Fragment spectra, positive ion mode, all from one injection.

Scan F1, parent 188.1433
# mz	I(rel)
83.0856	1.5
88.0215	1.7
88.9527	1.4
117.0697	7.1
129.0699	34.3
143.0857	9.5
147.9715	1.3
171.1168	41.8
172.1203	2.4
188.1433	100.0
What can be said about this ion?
Ion formula C13H18N+; adduct and structure open. Elutes at 2.0 min.

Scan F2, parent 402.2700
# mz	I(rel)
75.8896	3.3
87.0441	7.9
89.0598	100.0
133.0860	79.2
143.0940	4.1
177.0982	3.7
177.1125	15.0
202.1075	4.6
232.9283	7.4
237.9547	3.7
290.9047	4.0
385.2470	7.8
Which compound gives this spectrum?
C17H40NO9+; most likely C17H36O9 as [M+NH4]+. No structure assigned. Elutes at 2.0 min.
Ranked candidates for C17H36O9 [M+NH4]+: COCCOCCOCCOCCOCCOCCOCCOCCO 23%; OCCOCCOCCOCCCOCCOCCOCCOCCO (in silico) 6%; OCCOCCOCCCOCCOCCOCCOCCOCCO (in silico) 3%; not listed 68%

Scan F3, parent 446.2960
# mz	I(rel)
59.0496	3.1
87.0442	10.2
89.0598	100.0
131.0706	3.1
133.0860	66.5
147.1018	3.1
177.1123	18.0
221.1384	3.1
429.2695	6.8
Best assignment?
C19H44NO10+; most likely C19H40O10 as [M+NH4]+. No structure assigned. Class: Organooxygen compounds. Elutes at 2.0 min.
Ranked candidates for C19H40O10 [M+NH4]+: CC(O)COCCOCCOCCOCCOCCOCCOCCOCCO 27%; CC(CO)OCCOCCOCCOCCOCCOCCOCCOCCO (in silico) 9%; nonaethylene glycol monomethyl ether, COCCOCCOCCOCCOCCOCCOCCOCCOCCO 7%; OCCCOCCOCCOCCOCCOCCOCCOCCOCCO (in silico) 4%; not listed 53%

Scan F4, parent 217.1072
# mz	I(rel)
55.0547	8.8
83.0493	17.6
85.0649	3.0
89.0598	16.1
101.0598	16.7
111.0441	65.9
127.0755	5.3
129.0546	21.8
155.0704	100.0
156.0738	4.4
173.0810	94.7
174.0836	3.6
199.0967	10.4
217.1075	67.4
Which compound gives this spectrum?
Ion formula C10H17O5+; adduct and structure open. Elutes at 2.1 min.

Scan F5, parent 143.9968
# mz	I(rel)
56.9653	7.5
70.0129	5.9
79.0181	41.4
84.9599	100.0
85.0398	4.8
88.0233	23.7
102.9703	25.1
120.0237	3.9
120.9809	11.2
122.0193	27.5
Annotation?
No confident match or formula. Elutes at 2.1 min.

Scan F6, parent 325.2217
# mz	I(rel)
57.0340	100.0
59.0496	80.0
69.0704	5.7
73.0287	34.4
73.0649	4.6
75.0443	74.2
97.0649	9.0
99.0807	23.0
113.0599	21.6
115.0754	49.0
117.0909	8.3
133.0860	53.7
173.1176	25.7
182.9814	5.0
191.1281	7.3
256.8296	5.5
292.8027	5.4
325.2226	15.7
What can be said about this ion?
C15H33O7+; most likely C15H32O7 as [M+H]+. No structure assigned. Elutes at 2.1 min.
Ranked candidates for C15H32O7 [M+H]+: CC(O)COCC(COCC(C)OCC(C)O)OCC(C)O 12%; CC(O)COC(C)COCC(O)COC(C)COC(C)CO 5%; not listed 83%

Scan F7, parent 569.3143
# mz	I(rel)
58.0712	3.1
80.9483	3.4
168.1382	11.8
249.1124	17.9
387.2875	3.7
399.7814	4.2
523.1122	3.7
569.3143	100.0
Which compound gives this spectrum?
No confident match or formula. Elutes at 2.1 min.

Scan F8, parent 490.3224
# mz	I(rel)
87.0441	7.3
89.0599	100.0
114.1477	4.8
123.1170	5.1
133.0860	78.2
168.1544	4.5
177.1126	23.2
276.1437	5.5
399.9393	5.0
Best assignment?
C21H48NO11+; most likely C21H44O11 as [M+NH4]+. No structure assigned. Elutes at 2.1 min.
Ranked candidates for C21H44O11 [M+NH4]+: COCCOCCOCCOCCOCCOCCOCCOCCOCCOCCO 30%; OCCOCCOCCOCCOCCCOCCOCCOCCOCCOCCO (in silico) 3%; CC(O)COCCOCCOCCOCCOCCOCCOCCOCCOCCO 3%; not listed 64%

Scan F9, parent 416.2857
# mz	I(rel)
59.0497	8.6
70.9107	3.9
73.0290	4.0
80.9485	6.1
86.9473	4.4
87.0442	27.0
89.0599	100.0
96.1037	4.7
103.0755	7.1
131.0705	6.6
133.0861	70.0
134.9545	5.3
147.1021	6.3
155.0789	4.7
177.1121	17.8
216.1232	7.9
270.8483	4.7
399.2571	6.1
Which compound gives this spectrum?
C18H42NO9+; most likely C18H38O9 as [M+NH4]+. No structure assigned. Class: Organooxygen compounds. Elutes at 2.1 min.
Ranked candidates for C18H38O9 [M+NH4]+: CC(O)COC(C)COCCOCCOCCOCCOCCOCCO (in silico) 13%; COCCOCCOCCOCCOCCOCCOCCOCCCO 5%; COCCOCCOCCOCCOCCOCCOCCOCCOC 5%; CC(CO)OCC(C)OCCOCCOCCOCCOCCOCCO (in silico) 3%; not listed 74%

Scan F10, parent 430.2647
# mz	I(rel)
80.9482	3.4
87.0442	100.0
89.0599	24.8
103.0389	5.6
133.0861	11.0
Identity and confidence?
C18H40NO10+; most likely C18H36O10 as [M+NH4]+. No structure assigned. Elutes at 2.1 min.
Ranked candidates for C18H36O10 [M+NH4]+: CC(=O)OCCOCCOCCOCCOCCOCCOCCOCCO (in silico) 19%; OCCOCCOCCOC=COCCOCCOCCOCCOCCO 4%; not listed 77%

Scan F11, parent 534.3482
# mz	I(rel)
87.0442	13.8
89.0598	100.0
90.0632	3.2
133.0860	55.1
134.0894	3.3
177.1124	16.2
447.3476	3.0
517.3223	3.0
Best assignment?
C23H52NO12+; most likely C23H48O12 as [M+NH4]+. No structure assigned. Class: Organooxygen compounds. Elutes at 2.1 min.
Ranked candidates for C23H48O12 [M+NH4]+: CC(O)COCCOCCOCCOCCOCCOCCOCCOCCOCCOCCO 30%; COCCOCCOCCOCCOCCOCCOCCOCCOCCOCCOCCO 28%; OCCCOCCOCCOCCOCCOCCOCCOCCOCCOCCOCCO 12%; CC(CO)OCCOCCOCCOCCOCCOCCOCCOCCOCCOCCO (in silico) 3%; not listed 27%

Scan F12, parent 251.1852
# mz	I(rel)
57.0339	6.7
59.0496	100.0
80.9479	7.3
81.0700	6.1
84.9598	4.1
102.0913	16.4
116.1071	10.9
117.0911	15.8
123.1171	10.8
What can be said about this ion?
C12H27O5+; most likely C12H26O5 as [M+H]+. No structure assigned. Class: Organooxygen compounds. Elutes at 2.2 min.
Ranked candidates for C12H26O5 [M+H]+: Tetrapropylene glycol, CC(O)COC(C)COC(C)COC(C)CO 52%; CC(O)COC(C)COCC(C)OCC(C)O 5%; 1-[2-[2-(2-hydroxypropoxy)propoxy]propoxy]propan-2-ol, CC(O)COCC(C)OCC(C)OCC(C)O 5%; CC(O)COCC(C)OC(C)COCC(C)O 5%; not listed 33%

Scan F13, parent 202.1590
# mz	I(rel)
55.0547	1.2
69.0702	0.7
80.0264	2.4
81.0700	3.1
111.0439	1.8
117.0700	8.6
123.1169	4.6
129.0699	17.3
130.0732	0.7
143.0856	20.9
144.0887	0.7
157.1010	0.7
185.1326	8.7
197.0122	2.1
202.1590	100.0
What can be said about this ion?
Ion formula C14H20N+; adduct and structure open. Elutes at 2.2 min.

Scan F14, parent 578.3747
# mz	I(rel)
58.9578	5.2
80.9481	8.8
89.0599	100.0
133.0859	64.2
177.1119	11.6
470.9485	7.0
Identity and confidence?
C25H56NO13+; most likely C25H52O13 as [M+NH4]+. No structure assigned. Elutes at 2.2 min.
Ranked candidates for C25H52O13 [M+NH4]+: COCCOCCOCCOCCOCCOCCOCCOCCOCCOCCOCCOCCO 19%; CC(O)COCCOCCOCCOCCOCCOCCOCCOCCOCCOCCOCCO 11%; not listed 70%

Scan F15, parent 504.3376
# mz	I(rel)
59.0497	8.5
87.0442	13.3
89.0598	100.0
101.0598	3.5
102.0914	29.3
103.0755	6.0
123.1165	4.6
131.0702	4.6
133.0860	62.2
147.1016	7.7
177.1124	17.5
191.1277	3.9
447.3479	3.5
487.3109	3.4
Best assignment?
Ion formula C22H50NO11+; adduct and structure open. Elutes at 2.2 min.

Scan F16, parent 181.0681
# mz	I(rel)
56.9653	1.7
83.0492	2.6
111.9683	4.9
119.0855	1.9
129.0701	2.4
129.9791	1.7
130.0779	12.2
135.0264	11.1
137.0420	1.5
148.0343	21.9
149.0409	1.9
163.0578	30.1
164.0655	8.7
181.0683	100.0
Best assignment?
Ion formula C10H13OS+; adduct and structure open. Elutes at 2.3 min.

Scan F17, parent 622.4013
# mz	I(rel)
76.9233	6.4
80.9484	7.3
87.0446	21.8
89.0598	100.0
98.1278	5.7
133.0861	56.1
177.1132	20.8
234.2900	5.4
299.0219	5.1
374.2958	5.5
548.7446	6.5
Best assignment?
C27H60NO14+; most likely C27H56O14 as [M+NH4]+. No structure assigned. Elutes at 2.3 min.
Ranked candidates for C27H56O14 [M+NH4]+: COCCOCCOCCOCCOCCOCCOCCOCCOCCOCCOCCOCCOCCO 30%; CC(O)COCCOCCOCCOCCOCCOCCOCCOCCOCCOCCOCCOCCO (in silico) 4%; not listed 66%

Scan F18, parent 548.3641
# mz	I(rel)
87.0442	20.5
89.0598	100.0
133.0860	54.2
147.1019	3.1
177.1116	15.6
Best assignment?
C24H54NO12+; most likely C24H50O12 as [M+NH4]+. No structure assigned. Class: Organooxygen compounds. Elutes at 2.3 min.
Ranked candidates for C24H50O12 [M+NH4]+: CCOCCOCCOCCOCCOCCOCCOCCOCCOCCOCCOCCO (in silico) 13%; not listed 87%

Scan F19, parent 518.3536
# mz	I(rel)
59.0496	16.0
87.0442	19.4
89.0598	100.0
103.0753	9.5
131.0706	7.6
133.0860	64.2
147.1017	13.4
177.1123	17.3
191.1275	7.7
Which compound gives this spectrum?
C23H52NO11+; most likely C23H48O11 as [M+NH4]+. No structure assigned. Class: Organooxygen compounds. Elutes at 2.4 min.

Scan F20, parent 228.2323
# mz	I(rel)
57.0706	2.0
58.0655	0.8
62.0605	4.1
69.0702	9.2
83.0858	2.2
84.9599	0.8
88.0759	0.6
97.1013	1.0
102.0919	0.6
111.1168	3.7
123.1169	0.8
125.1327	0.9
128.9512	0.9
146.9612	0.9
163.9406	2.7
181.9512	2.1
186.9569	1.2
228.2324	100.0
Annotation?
C14H30NO+; most likely C14H29NO as [M+H]+. No structure assigned. Elutes at 2.4 min.

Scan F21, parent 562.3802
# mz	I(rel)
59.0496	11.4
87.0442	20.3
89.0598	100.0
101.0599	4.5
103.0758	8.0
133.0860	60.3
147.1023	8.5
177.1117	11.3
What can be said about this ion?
C25H56NO12+; most likely C25H52O12 as [M+NH4]+. No structure assigned. Class: Organooxygen compounds. Elutes at 2.4 min.
Ranked candidates for C25H52O12 [M+NH4]+: CC(C)OCCOCCOCCOCCOCCOCCOCCOCCOCCOCCOCCO 6%; CCOCCOCCOCCOCCOCCOCCOCCOCCOCCOCCOCCOC 5%; CC(COCCOCCOCCOCCOCCO)OCC(C)OCC(C)OCCOCCOCCO (in silico) 4%; not listed 85%

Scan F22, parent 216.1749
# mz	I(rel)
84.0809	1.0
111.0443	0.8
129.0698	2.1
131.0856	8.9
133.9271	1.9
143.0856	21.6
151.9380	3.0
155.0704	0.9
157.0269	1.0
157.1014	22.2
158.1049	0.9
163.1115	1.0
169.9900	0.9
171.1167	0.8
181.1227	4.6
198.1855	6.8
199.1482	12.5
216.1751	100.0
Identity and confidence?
Ion formula C15H22N+; adduct and structure open. Elutes at 2.5 min.

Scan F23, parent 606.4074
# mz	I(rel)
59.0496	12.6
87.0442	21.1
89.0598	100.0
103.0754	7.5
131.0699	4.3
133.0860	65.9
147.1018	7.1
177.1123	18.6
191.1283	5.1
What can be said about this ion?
C27H60NO13+; most likely C27H56O13 as [M+NH4]+. No structure assigned. Class: Organooxygen compounds. Elutes at 2.5 min.

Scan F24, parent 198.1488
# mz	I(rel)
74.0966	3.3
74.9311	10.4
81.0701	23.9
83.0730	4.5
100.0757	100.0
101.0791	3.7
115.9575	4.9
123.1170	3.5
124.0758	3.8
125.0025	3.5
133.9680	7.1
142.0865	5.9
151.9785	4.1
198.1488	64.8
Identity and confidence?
Ion formula C11H20NO2+; adduct and structure open. Elutes at 2.5 min.

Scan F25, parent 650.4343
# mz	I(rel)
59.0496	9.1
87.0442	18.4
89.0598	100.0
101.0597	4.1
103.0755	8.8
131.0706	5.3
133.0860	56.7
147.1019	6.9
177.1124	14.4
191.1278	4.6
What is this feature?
C29H64NO14+; most likely C29H60O14 as [M+NH4]+. No structure assigned. Class: Organooxygen compounds. Elutes at 2.5 min.

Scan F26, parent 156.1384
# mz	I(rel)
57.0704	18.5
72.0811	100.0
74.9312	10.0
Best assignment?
Ion formula C9H18NO+; adduct and structure open. Elutes at 2.5 min.
Ranked candidates: Imagabalin, CCCC(C)CC(N)CC(=O)O as [M+H-H2O]+ 25%; 3-methyl-N-(2-methylprop-2-enyl)butanamide, C=C(C)CNC(=O)CC(C)C as [M+H]+ 5%; not listed 70%

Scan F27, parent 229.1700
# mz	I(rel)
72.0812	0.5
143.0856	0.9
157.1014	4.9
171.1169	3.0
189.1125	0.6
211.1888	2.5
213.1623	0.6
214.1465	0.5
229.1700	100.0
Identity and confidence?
Ion formula C15H21N2+; adduct and structure open. Elutes at 2.6 min.

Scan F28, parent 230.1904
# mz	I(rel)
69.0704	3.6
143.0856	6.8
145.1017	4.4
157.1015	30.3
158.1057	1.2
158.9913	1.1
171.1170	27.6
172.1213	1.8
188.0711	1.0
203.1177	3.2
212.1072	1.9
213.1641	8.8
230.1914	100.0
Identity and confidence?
Ion formula C16H24N+; adduct and structure open. Elutes at 2.6 min.

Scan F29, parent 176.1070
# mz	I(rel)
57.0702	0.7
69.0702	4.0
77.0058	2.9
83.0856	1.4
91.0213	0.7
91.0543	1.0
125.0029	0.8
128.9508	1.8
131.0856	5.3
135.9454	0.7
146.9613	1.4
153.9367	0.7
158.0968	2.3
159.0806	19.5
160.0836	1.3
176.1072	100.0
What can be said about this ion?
C11H14NO+; most likely C11H13NO as [M+H]+. No structure assigned. Elutes at 2.6 min.

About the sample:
Source given for the study: environmental samples
Acquired on: Q Exactive
Preparation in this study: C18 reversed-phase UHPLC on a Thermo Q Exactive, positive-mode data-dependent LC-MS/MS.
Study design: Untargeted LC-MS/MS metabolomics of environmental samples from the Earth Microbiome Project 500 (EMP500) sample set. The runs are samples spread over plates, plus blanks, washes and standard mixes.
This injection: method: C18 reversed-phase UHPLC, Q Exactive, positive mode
Data set: EMP 500 Metabolomics
Keywords: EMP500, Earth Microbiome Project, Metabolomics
